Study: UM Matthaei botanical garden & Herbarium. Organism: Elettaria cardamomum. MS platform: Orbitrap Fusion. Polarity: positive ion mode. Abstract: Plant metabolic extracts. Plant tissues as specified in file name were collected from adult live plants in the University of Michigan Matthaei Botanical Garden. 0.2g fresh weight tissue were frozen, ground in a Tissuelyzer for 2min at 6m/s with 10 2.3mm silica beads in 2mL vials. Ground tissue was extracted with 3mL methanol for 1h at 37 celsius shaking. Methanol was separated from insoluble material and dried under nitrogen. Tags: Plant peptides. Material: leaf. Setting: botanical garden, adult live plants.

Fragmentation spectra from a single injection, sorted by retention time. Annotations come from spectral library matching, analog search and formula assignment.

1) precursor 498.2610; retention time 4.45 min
498.260 1.000 <precursor>
481.234 0.026
480.249 0.023
322.212 0.378 <C17H28N3O3+>
305.186 0.062 <C17H25N2O3+>
304.202 0.029
251.139 0.025
248.128 0.062
234.113 0.670 <C13H16NO3+ from *CCCNC(=O)C=Cc1ccc(O)c(OC)c1>
177.055 0.449 <C10H9O3+ feruloyl acylium>
145.028 0.030 <C9H5O2+>
What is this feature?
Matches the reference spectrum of Di-feruloyl-spermidine. Formula C27H35N3O6, ion [M+H]+, structure C(=Cc1ccc(O)c(OC)c1)C(=O)NCCCNCCCCNC(=O)C=Cc1ccc(O)c(OC)c1. Compound class: Benzenoids / Phenols.

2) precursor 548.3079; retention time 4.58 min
525.529 0.070
333.208 0.243
315.195 0.509
303.196 0.130
297.185 0.634 <C20H25O2+>
287.202 0.090 <C19H27O2+>
285.185 0.445 <C19H25O2+>
275.166 0.083 <C17H23O3+>
257.154 0.305 <C17H21O2+>
251.179 0.092 <C19H23+>
241.124 0.092
239.180 0.097 <C18H23+>
211.149 0.094 <C16H19+>
205.159 0.385 <C14H21O+>
199.151 0.085
187.149 0.224 <C14H19+>
183.118 0.066
177.164 0.132 <C13H21+>
177.092 0.066 <C11H13O2+>
175.148 1.000 <C13H19+>
173.133 0.067 <C13H17+>
159.117 0.087 <C12H15+>
149.133 0.264 <C11H17+>
147.118 0.171 <C11H15+>
145.102 0.088 <C11H13+>
125.097 0.087 <C8H13O+>
111.081 0.067 <C7H11O+>
109.102 0.099 <C8H13+>
What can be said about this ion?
Ion C26H46NO11+, likely [M+NH4]+ of C26H42O11; structure open. (p = 0.93)

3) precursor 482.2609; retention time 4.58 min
285.170 1.000 <C15H25O5+>
267.159 0.214
211.133 0.646 <C12H19O3+>
193.122 0.575 <C12H17O2+>
175.112 0.076 <C12H15O+>
147.117 0.040 <C11H15+>
111.081 0.036
83.086 0.048 <C6H11+>
81.034 0.067 <C5H5O+>
Which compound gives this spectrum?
Ion C21H40NO11+, likely [M+NH4]+ of C21H36O11; structure open. (p = 0.98)

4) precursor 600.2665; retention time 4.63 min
385.165 0.057
367.155 0.045
253.107 0.062 <C13H17O5+>
249.112 0.107 <C14H17O4+>
235.097 0.045 <C13H15O4+>
231.101 0.040
225.076 0.041 <C11H13O5+>
209.081 0.052 <C11H13O4+>
207.101 0.108 <C12H15O3+>
207.066 0.050 <C11H11O4+>
205.086 0.055 <C12H13O3+>
203.107 0.034
197.081 1.000 <C10H13O4+>
193.086 0.052 <C11H13O3+>
183.065 0.038
179.070 0.037
177.091 0.095 <C11H13O2+>
177.057 0.031
167.070 0.475 <C9H11O3+>
165.091 0.085 <C10H13O2+>
165.055 0.265 <C9H9O3+>
163.075 0.325 <C10H11O2+>
137.060 0.313 <C8H9O2+>
133.029 0.068 <C8H5O2+>
What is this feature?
Ion C28H42NO13+, likely [M+NH4]+ of C28H38O13; structure open. (p = 0.96)

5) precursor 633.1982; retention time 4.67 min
481.149 0.047 <C26H25O9+>
463.138 0.160 <C26H23O8+>
353.104 0.039
343.117 0.178 <C19H19O6+>
341.103 0.112 <C19H17O6+>
329.102 0.242 <C18H17O6+>
325.107 0.129 <C19H17O5+>
315.123 0.030
313.107 0.056 <C18H17O5+>
311.092 0.032
301.107 0.202 <C17H17O5+>
301.071 0.421 <C16H13O6+>
283.060 0.174 <C16H11O5+>
273.076 0.070 <C15H13O5+>
259.060 0.084 <C14H11O5+>
221.081 0.064 <C12H13O4+>
193.086 0.064 <C11H13O3+>
181.086 1.000 <C10H13O3+>
179.070 0.049 <C10H11O3+>
179.034 0.100 <C9H7O4+>
163.039 0.987 <C9H7O3+>
151.039 0.039
147.044 0.040
139.039 0.657 <C7H7O3+>
135.044 0.079 <C8H7O2+>
123.044 0.115 <C7H7O2+>
Identity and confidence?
Ion C34H33O12+, likely [M+H]+ of C34H32O12; structure open. (p = 0.97)

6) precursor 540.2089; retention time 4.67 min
361.128 0.035
325.107 0.115
307.097 0.116
295.096 0.073 <C18H15O4+>
271.097 0.369 <C16H15O4+>
265.087 0.051 <C17H13O3+>
253.085 0.239
241.087 0.097 <C15H13O3+>
229.086 1.000 <C14H13O3+>
181.944 0.033
151.074 0.032
150.076 0.048 <C5H12NO4+>
145.049 0.061 <C6H9O4+>
135.044 0.043 <C8H7O2+>
133.050 0.464 <C5H9O4+>
127.039 0.038
115.039 0.509 <C5H7O3+>
97.029 0.242 <C5H5O2+>
87.044 0.222 <C4H7O2+>
85.029 0.112 <C4H5O2+>
69.034 0.112 <C4H5O+>
Identity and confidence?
Ion C25H34NO12+, likely [M+NH4]+ of C25H30O12; structure open. Class: Stilbenes. (p = 0.99)

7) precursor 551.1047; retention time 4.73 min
303.050 1.000 <C15H11O7+>
177.055 0.112
163.039 0.041
159.029 0.050 <C6H7O5+>
145.050 0.045 <C6H9O4+>
127.039 0.137 <C6H7O3+>
109.029 0.069 <C6H5O2+>
105.019 0.032 <C3H5O4+>
99.045 0.036 <C5H7O2+>
97.029 0.040 <C5H5O2+>
85.029 0.085 <C4H5O2+>
Which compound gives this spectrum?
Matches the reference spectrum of Quercetin 3-O-malonylglucoside. Formula C24H22O15, ion [M+H]+, structure O=C(O)CC(=O)OCC1OC(Oc2c(-c3ccc(O)c(O)c3)oc3cc(O)cc(O)c3c2=O)C(O)C(O)C1O. Isomers are not excluded. Compound class: Phenylpropanoids and polyketides > Flavonoids.

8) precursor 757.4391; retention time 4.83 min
757.438 0.055 <precursor>
595.384 0.177 <C33H55O9+>
451.269 1.000 <C25H39O7+>
433.260 0.047 <C25H37O6+>
415.322 0.035
397.311 0.051 <C27H41O2+>
289.216 0.393 <C19H29O2+>
283.242 0.049 <C21H31+>
271.206 0.702 <C19H27O+>
255.211 0.040 <C19H27+>
253.195 0.511 <C19H25+>
243.211 0.144 <C18H27+>
167.107 0.068 <C10H15O2+>
161.132 0.046 <C12H17+>
159.117 0.031
147.117 0.188 <C11H15+>
145.101 0.045 <C11H13+>
145.050 0.063 <C6H9O4+>
143.086 0.049 <C11H11+>
127.039 0.056 <C6H7O3+>
121.101 0.032
115.076 0.134 <C6H11O2+>
109.065 0.055 <C7H9O+>
85.029 0.114 <C4H5O2+>
69.071 0.059 <C5H9+>
Annotation?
Ion C39H65O14+, likely [M+H]+ of C39H64O14; structure open. Class: Steroids and steroid derivatives. (p = 0.96)

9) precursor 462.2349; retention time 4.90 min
295.103 0.037
277.092 0.055 <C11H17O8+>
259.081 0.038
241.071 0.039
163.060 0.050 <C6H11O5+>
150.076 0.120 <C5H12NO4+>
145.050 0.182 <C6H9O4+>
133.101 0.733 <C10H13+>
133.050 1.000 <C5H9O4+>
127.039 0.097 <C6H7O3+>
115.039 0.978 <C5H7O3+>
97.029 0.392 <C5H5O2+>
91.055 0.253 <C7H7+>
87.045 0.328 <C4H7O2+>
85.029 0.256 <C4H5O2+>
69.034 0.165 <C4H5O+>
Which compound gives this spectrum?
Ion C21H36NO10+, likely [M+NH4]+ of C21H32O10; structure open. (p = 0.96).
Structure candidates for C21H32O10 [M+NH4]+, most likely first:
- 0.15 CC(C)c1ccc(COC2OC(COC3OCC(O)(CO)C3O)C(O)C(O)C2O)cc1 (in silico)
- 0.11 CC(C)c1ccc(COC2OC(COC3OCC(O)C(O)C3O)C(O)C(O)C2O)cc1
- 0.74 something else

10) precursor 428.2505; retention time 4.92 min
277.093 0.032
259.081 0.038
241.070 0.034
163.060 0.181 <C6H11O5+>
150.076 0.109 <C5H12NO4+>
145.050 0.495 <C6H9O4+>
133.050 1.000 <C5H9O4+>
127.039 0.223 <C6H7O3+>
115.039 0.921 <C5H7O3+>
97.029 0.394 <C5H5O2+>
91.040 0.033
87.045 0.337 <C4H7O2+>
85.029 0.496 <C4H5O2+>
69.034 0.176 <C4H5O+>
57.034 0.032
Which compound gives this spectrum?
Ion C18H38NO10+, likely [M+NH4]+ of C18H34O10; structure open. Class: Fatty Acyls. (p = 0.97)

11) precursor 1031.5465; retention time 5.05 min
1031.539 0.068 <precursor>
869.488 0.361 <C45H73O16+>
725.371 0.078
415.320 0.146 <C27H43O3+>
397.312 0.108 <C27H41O2+>
309.117 0.054 <C12H21O9+>
293.123 0.110 <C12H21O8+>
275.113 0.061 <C12H19O7+>
271.206 0.362 <C19H27O+>
257.101 0.052 <C12H17O6+>
255.212 0.049 <C19H27+>
253.195 0.732 <C19H25+>
253.171 0.061
239.092 0.063 <C12H15O5+>
167.107 0.103 <C10H15O2+>
163.060 0.065 <C6H11O5+>
157.101 0.077 <C12H13+>
147.117 0.085 <C11H15+>
147.065 0.247 <C6H11O4+>
145.049 0.087 <C6H9O4+>
129.055 0.711 <C6H9O3+>
127.039 0.098 <C6H7O3+>
115.076 0.191 <C6H11O2+>
111.045 0.165 <C6H7O2+>
109.065 0.209 <C7H9O+>
97.029 0.094 <C5H5O2+>
85.029 1.000 <C4H5O2+>
83.050 0.071 <C5H7O+>
What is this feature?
Composition C51H83O21+; not identified further. Class: Steroids and steroid derivatives. (p = 1.00).
Structure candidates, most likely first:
- 0.29 Protodioscin, CC(CCC1(O)OC2CC3C4CC=C5CC(OC6OC(CO)C(OC7OC(C)C(O)C(O)C7O)C(O)C6OC6OC(C)C(O)C(O)C6O)CCC5(C)C4CCC3(C)C2C1C)COC1OC(CO)C(O)C(O)C1O as [M+H-H2O]+
- 0.06 Pseudoprotodioscin, CC1=C(CCC(C)COC2OC(CO)C(O)C(O)C2O)OC2CC3C4CC=C5CC(OC6OC(CO)C(OC7OC(C)C(O)C(O)C7O)C(O)C6OC6OC(C)C(O)C(O)C6O)CCC5(C)C4CCC3(C)C12 as [M+H]+
- 0.04 CC(CCC1(O)OC2CC3C4CC=C5CC(OC6OC(CO)C(O)C(OC7OC(C)C(O)C(O)C7O)C6OC6OC(C)C(O)C(O)C6O)CCC5(C)C4CCC3(C)C2C1C)COC1OC(CO)C(O)C(O)C1O as [M+H-H2O]+
- 0.61 something else

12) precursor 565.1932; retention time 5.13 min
529.167 0.089
511.160 0.110 <C27H27O10+ (3 H2O lost)>
493.148 0.124 <C27H25O9+ (H8O4 lost)>
481.150 0.233 <C26H25O9+ (CH8O4 lost)>
475.141 0.120 <C27H23O8+ (H10O5 lost)>
463.139 0.241 <C26H23O8+>
451.142 0.120
445.133 0.189 <C19H25O12+>
433.126 0.287 <C25H21O7+>
415.141 0.468 <C22H23O8+>
409.127 0.086
403.116 0.375
397.128 0.220 <C22H21O7+>
391.117 0.356
379.117 0.404
373.105 0.095
367.118 0.235 <C21H19O6+>
361.106 0.099
349.107 0.218
337.107 0.396 <C20H17O5+>
325.108 0.147 <C19H17O5+>
317.066 1.000 <C16H13O7+>
313.107 0.100 <C18H17O5+>
295.095 0.106 <C18H15O4+>
177.055 0.101 <C10H9O3+>
105.070 0.173 <C8H9+>
97.029 0.090 <C5H5O2+>
85.029 0.106 <C4H5O2+>
Identity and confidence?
Composition C27H33O13+; not identified further. (p = 0.98)
